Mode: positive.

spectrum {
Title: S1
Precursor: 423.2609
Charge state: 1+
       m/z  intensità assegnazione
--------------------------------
   86.0965         23  C5H12N+
   98.0601         16  C5H8NO+
  116.0706         14 C5H10NO2+
  126.0550         17 C6H8NO2+
  183.1493         53 C10H19N2O+
  184.1528          6
  195.1129          9 C10H15N2O2+
  211.1441         50 C11H19N2O2+
  212.1479          6
  213.1235        100 C10H17N2O3+
  214.1270         13
  308.1965          5 C16H26N3O3+ (C5H9NO2 lost)
  310.1754         51 C15H24N3O4+ (C6H11NO lost)
  311.1808         11
  423.2630         19 C21H35N4O5+ precursor
}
C21H35N4O5+; most likely C21H34N4O5 as [M+H]+. No structure assigned. RT 95 s.
Possible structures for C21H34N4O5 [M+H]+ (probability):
- CC(C)CC(N)C(=O)N1CCCC1C(=O)N1CCCC1C(=O)N1CCCC1C(=O)O (in silico) 0.12
- CCC(C)C(N)C(=O)N1CCCC1C(=O)N1CCCC1C(=O)N1CCCC1C(=O)O (in silico) 0.09
- none of these 0.79

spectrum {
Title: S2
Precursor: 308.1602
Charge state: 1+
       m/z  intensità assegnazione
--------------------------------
   84.0445         10  C4H6NO+
  115.0867          4 C5H11N2O+ (C10H11NO3 lost)
  120.0808        100 C8H10N+ (C7H12N2O4 lost)
  121.0843         10
  131.0494          5 C9H7O+ (C6H15N3O3 lost)
  144.0656         60 C6H10NO3+ (C9H12N2O lost)
  146.0601         10
  147.0445          5
  161.0922         63 C6H13N2O3+ (C9H9NO lost)
  162.0962          5
  165.1026          6 C9H13N2O+ (C6H9NO3 lost)
  166.0886          5
  177.0550          5
  291.1334          9 C15H19N2O4+ (NH3 lost)
  308.1598         13 C15H22N3O4+ precursor
}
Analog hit: Phe-Gln | NC(=O)CCC(NC(=O)C(N)Cc1ccccc1)C(=O)O | [M+H]+ | delta +14.0157 | +CH2. That gives C15H21N3O4 ([M+H]+). The formula is firmer than the structure. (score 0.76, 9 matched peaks). RT 96 s.

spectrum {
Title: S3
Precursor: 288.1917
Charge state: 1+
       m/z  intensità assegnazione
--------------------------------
   86.0966         88  C5H12N+
   87.0999          5
   90.9767          8
  104.0707         15 C4H10NO2+ (C9H16N2O2 lost)
  143.1179          9 C7H15N2O+ (C6H11NO3 lost)
  157.1337        100 C8H17N2O+ (C5H9NO3 lost)
  158.1374         11
  185.1286         32 C9H17N2O2+ (C4H9NO2 lost)
  186.1319          5
  217.1549          6 C10H21N2O3+ (C3H5NO lost)
}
C13H26N3O4+; most likely C13H25N3O4 as [M+H]+. No structure assigned. RT 100 s.

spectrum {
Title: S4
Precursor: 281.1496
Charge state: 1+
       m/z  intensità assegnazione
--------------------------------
  116.0706         14 C5H10NO2+ (C9H11NO2 lost)
  120.0808        100 C8H10N+ (C6H11NO4 lost)
  121.0843         10
  134.0812         43 C5H12NO3+ (C9H9NO lost)
  144.0655         10 C6H10NO3+ (C8H11NO lost)
  263.1392          6 C14H19N2O3+ (H2O lost)
}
C14H21N2O4+; most likely C14H20N2O4 as [M+H]+. No structure assigned. RT 102 s.
Possible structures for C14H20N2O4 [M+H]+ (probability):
- COC(=O)C(NC(=O)C(N)Cc1ccccc1)C(C)O (in silico) 0.21
- none of these 0.79

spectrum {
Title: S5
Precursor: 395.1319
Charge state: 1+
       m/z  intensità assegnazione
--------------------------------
   86.0973          2
  136.0757          4
  170.0949          1
  177.0565          1
  185.0421          7 C6H10NaO5+
  187.1442          2
  196.0993          1
  217.0491          1 C12H9O4+ (C5H15NaO5 lost)
  232.0708         21 C11H13NaO4+•
  233.0780         16 C11H14NaO4+ (C6H10O5 lost)
  234.0862          2
  235.1482          2
  364.1136          3 C16H21NaO8+•
  365.1265          2
  395.1315        100 C17H24NaO9+ precursor
}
Formula C17H24O9, ion [M+Na]+. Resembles Syringin (OC1C(CO)OC(Oc2c(OC)cc(C=CCO)cc2OC)C(O)C1O) but not peak for peak; possibly an isomer. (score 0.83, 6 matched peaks). RT 103 s.

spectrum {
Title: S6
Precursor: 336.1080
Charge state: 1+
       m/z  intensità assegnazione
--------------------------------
   81.0344          7   C5H5O+
   86.0966         34  C5H12N+
   97.0292          4  C5H5O2+
  109.0298          8
  120.0809         41  C8H10N+
  127.0407          7
  130.0652         33   C9H8N+
  133.1031          5
  136.0774          5
  146.0602        100 C9H8NO+ (C7H10O6 lost)
  147.0635         11
  174.0552         21 C10H8NO2+ (C6H10O5 lost)
  192.0656         13 C10H10NO3+ (C6H8O4 lost)
  233.1653         24
  234.1717          5
  251.1366         12
  261.1632          6
}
The ion is C16H18NO7+. RT 104 s.

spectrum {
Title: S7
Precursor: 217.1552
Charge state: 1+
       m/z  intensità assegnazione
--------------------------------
   86.0965         73 C5H12N+ (C5H9NO3 lost)
   87.0998          5
  146.1176        100 C7H16NO2+ (C3H5NO lost)
  147.1212          9
  157.1337         15 C8H17N2O+ (C2H4O2 lost)
  194.9437          5
  217.1545          5 C10H21N2O3+ precursor
}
C10H21N2O3+; most likely C10H20N2O3 as [M+H]+. No structure assigned. RT 106 s.

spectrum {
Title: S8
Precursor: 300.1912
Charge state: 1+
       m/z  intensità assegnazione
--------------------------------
   85.0293          4  C4H5O2+
   86.0965         14  C5H12N+
   89.0606          5
  109.0286          8 C6H5O2+ (C8H21N3O2 lost)
  116.0707         14 C5H10NO2+ (C9H16N2O2 lost)
  130.0864        100 C6H12NO2+ (C8H14N2O2 lost)
  131.0898          9
  133.0859          6
  143.1180         43 C7H15N2O+ (C7H11NO3 lost)
  157.1340          7 C8H17N2O+ (C6H9NO3 lost)
  171.1129         11 C8H15N2O2+ (C6H11NO2 lost)
  211.9834          9
}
C14H26N3O4+; most likely C14H25N3O4 as [M+H]+. No structure assigned. RT 106 s.

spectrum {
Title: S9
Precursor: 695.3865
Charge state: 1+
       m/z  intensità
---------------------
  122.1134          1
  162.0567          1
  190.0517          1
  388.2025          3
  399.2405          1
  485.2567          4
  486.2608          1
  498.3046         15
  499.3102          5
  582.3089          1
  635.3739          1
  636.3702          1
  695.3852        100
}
Unknown. RT 111 s.

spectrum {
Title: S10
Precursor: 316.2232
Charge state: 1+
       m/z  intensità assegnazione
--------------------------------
   86.0965        100  C5H12N+
   87.0999          6
  185.1649         54 C10H21N2O+ (C5H9NO3 lost)
  186.1685          8
  199.1805         11 C11H23N2O+ (C4H7NO3 lost)
  203.1393         10 C9H19N2O3+ (C6H11NO lost)
  213.1598         20 C11H21N2O2+ (C4H9NO2 lost)
}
C15H30N3O4+; most likely C15H29N3O4 as [M+H]+. No structure assigned. RT 113 s.

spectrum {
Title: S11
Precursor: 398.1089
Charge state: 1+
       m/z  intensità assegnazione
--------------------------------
   85.0286         17  C4H5O2+
   87.0078          7  C3H3O3+
   97.0285         11  C5H5O2+
  105.0183         13  C3H5O4+
  109.0285         11  C6H5O2+
  127.0390         21  C6H7O3+
  132.0445        100  C8H6NO+
  133.0479          9
  145.0514          5
  150.0551          9 C8H8NO2+
}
C17H20NO10+; most likely C17H19NO10 as [M+H]+. No structure assigned. RT 115 s.
Possible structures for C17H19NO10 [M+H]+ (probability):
- O=C(O)CC(=O)OCC1OC(OC2C(O)=Nc3ccccc32)C(O)C(O)C1O (in silico) 0.18
- none of these 0.82

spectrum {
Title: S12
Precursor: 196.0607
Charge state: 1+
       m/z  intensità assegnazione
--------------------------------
  113.9637          7
  122.0601          6 C7H8NO+ (C2H2O3 lost)
  140.0707          9 C7H10NO2+ (C2O2 lost)
  150.0551         73 C8H8NO2+ (CH2O2 lost)
  151.0587          9
  178.0499        100 C9H8NO3+ (H2O lost)
  179.0536         12
}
The ion is C9H10NO4+. RT 117 s.

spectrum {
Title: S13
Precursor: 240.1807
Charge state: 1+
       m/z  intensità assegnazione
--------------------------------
  103.0753        100 C5H11O2+ (C5H15NO3 lost)
  104.0786          7
  147.1016         20 C7H15O3+ (C3H11NO2 lost)
  223.1541         16 C10H23O5+ (NH3 lost)
}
C10H22O5, seen as [M+NH4]+; assigned to Tetraglyme, COCCOCCOCCOCCOC. RT 117 s.
Possible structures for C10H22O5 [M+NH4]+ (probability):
- Tetraglyme, COCCOCCOCCOCCOC 0.97
- none of these 0.03

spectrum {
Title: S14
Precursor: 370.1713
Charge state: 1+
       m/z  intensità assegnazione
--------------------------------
   85.0286          4  C4H5O2+
   85.0649         32   C5H9O+
   89.0598          9  C4H9O2+
  133.0861          5 C6H13O3+
  141.0182         12  C6H5O4+
  159.1017        100 C8H15O3+
  160.1051         10
  177.1123         43 C8H17O4+ (C6H11NO6 lost)
  178.1158          4
}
C14H28NO10+; most likely C14H24O10 as [M+NH4]+. No structure assigned. RT 118 s.

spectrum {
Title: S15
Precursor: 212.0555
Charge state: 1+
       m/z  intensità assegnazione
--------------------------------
   95.0491         19 C6H7O+ (C3H3NO4 lost)
  110.0601         34 C6H8NO+ (C3H2O4 lost)
  122.0600         12 C7H8NO+ (C2H2O4 lost)
  123.0440         12 C7H7O2+ (C2H3NO3 lost)
  138.0549         13 C7H8NO2+ (C2H2O3 lost)
  149.0472          5
  151.0264          7
  166.0499        100 C8H8NO3+ (CH2O2 lost)
  167.0536         11
  194.0448         76 C9H8NO4+ (H2O lost)
  195.0482         10
}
The ion is C9H10NO5+. RT 119 s.

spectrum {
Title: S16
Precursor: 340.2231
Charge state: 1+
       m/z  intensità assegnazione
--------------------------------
   86.0965         61  C5H12N+
   98.0601         11  C5H8NO+
  116.0706         36 C5H10NO2+
  126.0550          6 C6H8NO2+
  130.0863         68 C6H12NO2+
  131.0900          5
  143.1068         11 C8H15O2+ (C9H15N3O2 lost)
  145.0277          4 C9H5O2+ (C8H25N3O2 lost)
  177.0548         10 C10H9O3+ (C7H21N3O lost)
  178.0584          5
  183.1493         58 C10H19N2O+ (C7H11NO3 lost)
  184.1532          7
  199.1806         20 C11H23N2O+ (C6H7NO3 lost)
  211.1441         55 C11H19N2O2+ (C6H11NO2 lost)
  212.1475         10
  227.1393        100 C11H19N2O3+ (C6H11NO lost)
  227.1726         11
  228.1425         16
  340.2234         11 C17H30N3O4+ precursor
}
C17H30N3O4+; most likely C17H29N3O4 as [M+H]+. No structure assigned. RT 119 s.
Possible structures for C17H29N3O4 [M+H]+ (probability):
- COC(=O)C1CCCN1C(=O)C1CCCN1C(=O)C(N)CC(C)C (in silico) 0.11
- none of these 0.89

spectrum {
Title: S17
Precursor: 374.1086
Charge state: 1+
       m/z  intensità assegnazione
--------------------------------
   95.0492          6   C6H7O+
  110.0601          9  C6H8NO+
  122.0600          4  C7H8NO+
  123.0441          6
  138.0550          7 C7H8NO2+
  166.0500        100 C8H8NO3+
  167.0535         11
  194.0449         97 C9H8NO4+ (C6H12O6 lost)
  195.0483         12
  212.0554          9 C9H10NO5+ (C6H10O5 lost)
}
Formula C15H19NO10, ion [M+H]+. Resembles DIMBOA + O-Hex (COc1ccc2c(c1)OC(OC1OC(CO)C(O)C(O)C1O)C(=O)N2O) but not peak for peak; possibly an isomer. RT 120 s.

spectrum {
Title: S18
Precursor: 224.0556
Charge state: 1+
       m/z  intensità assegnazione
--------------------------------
  103.0754          7
  110.0363         10 C6H6O2+•
  123.0441         11 C7H7O2+ (C3H3NO3 lost)
  125.0474          5
  125.0599         10 C7H9O2+ (C3HNO3 lost)
  136.0395          9 C7H6NO2+ (C3H4O3 lost)
  137.0473         35 C7H7NO2+•
  148.0393          3 C8H6NO2+ (C2H4O3 lost)
  153.0422          8 C7H7NO3+•
  153.0549          8 C8H9O3+ (C2HNO2 lost)
  164.0343         11 C8H6NO3+ (C2H4O2 lost)
  165.0419          4
  166.0136         17 C7H4NO4+ (C3H6O lost)
  175.0391          4
  179.0578         42 C9H9NO3+•
  180.0293         11 C8H6NO4+ (C2H4O lost)
  180.0612          5
  181.0370         15 C8H7NO4+•
  196.0605         64 C9H10NO4+ (CO lost)
  197.0640          7
  207.0687          4
  224.0555        100 C10H10NO5+ precursor
}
The ion is C10H10NO5+. RT 120 s.

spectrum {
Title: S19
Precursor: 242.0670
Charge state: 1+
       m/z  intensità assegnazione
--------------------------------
   86.0966          8
  105.0700         33 C8H9+ (C2H3NO6 lost)
  110.0376         10
  123.0440         11 C7H7O2+ (C3H5NO4 lost)
  125.0598         14 C7H9O2+ (C3H3NO4 lost)
  130.0880          8
  136.0393          8 C7H6NO2+ (C3H6O4 lost)
  137.0472         42 C7H7NO2+•
  153.0439          9
  153.0568         21
  164.0344          7 C8H6NO3+ (C2H6O3 lost)
  165.0426          6
  166.0136         16 C7H4NO4+ (C3H8O2 lost)
  179.0576         16 C9H9NO3+•
  180.0320          7
  181.0370         45 C8H7NO4+•
  196.0605         94 C9H10NO4+ (CH2O2 lost)
  197.0638         12
  200.1284          7
  219.0210          8
  224.0556        100 C10H10NO5+ (H2O lost)
  225.0594         15
}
C10H12NO6+; most likely C10H11NO6 as [M+H]+. No structure assigned. RT 122 s.
Possible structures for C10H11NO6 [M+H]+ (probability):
- 2,4-Dihydroxy-7,8-dimethoxy-2H-1,4-benzoxazin-3(4H)-one, COc1ccc2c(c1OC)OC(O)C(=O)N2O 0.15
- 2,4-Dihydroxy-6,7-dimethoxy-2H-1,4-benzoxazin-3(4H)-one, COc1cc2c(cc1OC)N(O)C(=O)C(O)O2 0.08
- COc1cc(CC(=O)O)c([N+](=O)[O-])cc1OC 0.04
- none of these 0.73

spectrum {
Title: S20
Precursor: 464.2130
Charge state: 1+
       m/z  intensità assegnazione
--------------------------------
   85.0285         16  C4H5O2+
   97.0285          9  C5H5O2+
  105.0699        100    C8H9+
  106.0732         10
  127.0390          6  C6H7O3+
  145.0496          9  C6H9O4+
}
C20H34NO11+; most likely C20H30O11 as [M+NH4]+. No structure assigned. RT 123 s.
Possible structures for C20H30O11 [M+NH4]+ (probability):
- CC(OC1OC(COC2OC(CO)C(O)C(O)C2O)C(O)C(O)C1O)c1ccccc1 0.10
- none of these 0.90

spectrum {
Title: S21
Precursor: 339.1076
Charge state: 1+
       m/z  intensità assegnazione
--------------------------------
   81.0338          6   C5H5O+
   85.0285          6  C4H5O2+
   86.0965          8
   97.0285         10  C5H5O2+
   99.0440          5  C5H7O2+
  105.0182          4  C3H5O4+
  109.0285          6  C6H5O2+
  119.0492          4   C8H7O+
  127.0389         10  C6H7O3+
  130.0863         17
  145.0285         25 C9H5O2+ (C7H14O6 lost)
  147.0441         37 C9H7O2+ (C7H12O6 lost)
  177.0547        100 C10H9O3+ (C6H10O5 lost)
  178.0587         12
  183.1493         17
  211.1442         14
  227.1393         29
  296.1570          5
  321.0962          6 C16H17O7+ (H2O lost)
}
The ion is C16H19O8+. RT 124 s.

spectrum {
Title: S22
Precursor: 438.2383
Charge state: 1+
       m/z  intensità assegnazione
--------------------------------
   86.0966         20
  110.0727          7
  119.0505          6
  136.0759          9
  147.0441         99  C9H7O2+
  148.0474         10
  201.0576          5
  203.1180          9 C12H15N2O+
  204.1021        100 C12H14NO2+
  205.1055         16
  213.1237         20
  218.1174          8
  221.1287         11 C12H17N2O2+
  274.1911          9 C16H24N3O+ (C9H8O3 lost)
  275.1795         20 C21H23+ (C4H9N3O4 lost)
  276.1828          5
  292.2014         72 C16H26N3O2+ (C9H6O2 lost)
  293.2049         17
  323.0901          8
  421.2199          6
  422.1613          7
  438.2390         79 C25H32N3O4+ precursor
}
Formula C25H31N3O4, ion [M+H]+. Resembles Dicoumaroyl Spermidine (c1cc(O)ccc1C=CC(=O)NCCCCNCCCNC(=O)C=Cc1ccc(O)cc1) but not peak for peak; possibly an isomer. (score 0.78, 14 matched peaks). RT 124 s.

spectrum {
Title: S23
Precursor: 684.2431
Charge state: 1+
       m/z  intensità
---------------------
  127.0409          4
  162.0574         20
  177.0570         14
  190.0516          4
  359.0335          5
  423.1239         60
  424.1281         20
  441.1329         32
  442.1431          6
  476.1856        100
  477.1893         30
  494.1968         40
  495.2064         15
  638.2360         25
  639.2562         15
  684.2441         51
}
No confident match or formula. RT 125 s.

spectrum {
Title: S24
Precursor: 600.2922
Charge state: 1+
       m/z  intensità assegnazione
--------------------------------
  119.0492          5   C8H7O+
  147.0441        100  C9H7O2+
  148.0474         11
  203.1178          8 C12H15N2O+
  204.1021         45 C12H14NO2+
  205.1054          6
  218.1177          5
  274.1911          8 C16H24N3O+
  292.2014          9 C16H26N3O2+
  438.2380          6 C25H32N3O4+ (C6H10O5 lost)
  454.2546         10 C22H36N3O7+ (C9H6O2 lost)
  600.2918         40 C31H42N3O9+ precursor
}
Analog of Dicoumaroyl Spermidine (O=C(C=Cc1ccc(O)cc1)NCCCCNCCCNC(=O)C=Cc1ccc(O)cc1); mass difference +162.0528, +C6H10O5. Formula C31H41N3O9, [M+H]+. The scaffold is a hypothesis. RT 126 s.

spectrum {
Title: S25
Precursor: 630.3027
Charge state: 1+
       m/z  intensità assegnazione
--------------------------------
  119.0491          5   C8H7O+
  145.0284         22  C9H5O2+
  147.0440        100  C9H7O2+
  148.0474         10
  177.0546         90 C10H9O3+
  178.0580         11
  203.1177          4 C12H15N2O+
  204.1019         33 C12H14NO2+
  205.1052          5
  218.1181          4 C13H16NO2+
  233.1283          9 C13H17N2O2+
  234.1123         45 C13H16NO3+
  235.1157          7
  274.1909          5 C16H24N3O+
  292.2013          9 C16H26N3O2+
  304.2013         10 C17H26N3O2+
  322.2122         10 C17H28N3O3+
  454.2547         14 C22H36N3O7+ (C10H8O3 lost)
  468.2490         14 C26H34N3O5+ (C6H10O5 lost)
  469.2522          5
  484.2650          7 C23H38N3O8+ (C9H6O2 lost)
  630.3022         62 C32H44N3O10+ precursor
}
C32H44N3O10+; most likely C32H43N3O10 as [M+H]+. No structure assigned. RT 127 s.

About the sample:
Sample origin: Zea mays
Acquired on: Q-Exactive
Preparation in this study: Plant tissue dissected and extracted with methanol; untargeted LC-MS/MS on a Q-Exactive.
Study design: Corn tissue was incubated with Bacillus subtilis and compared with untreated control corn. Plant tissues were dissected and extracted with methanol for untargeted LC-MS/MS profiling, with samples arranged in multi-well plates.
Treatment: untreated control
Extract: methanol
Material: corn plant tissue
Study: Corn-Bacillus Interaction V
Tags: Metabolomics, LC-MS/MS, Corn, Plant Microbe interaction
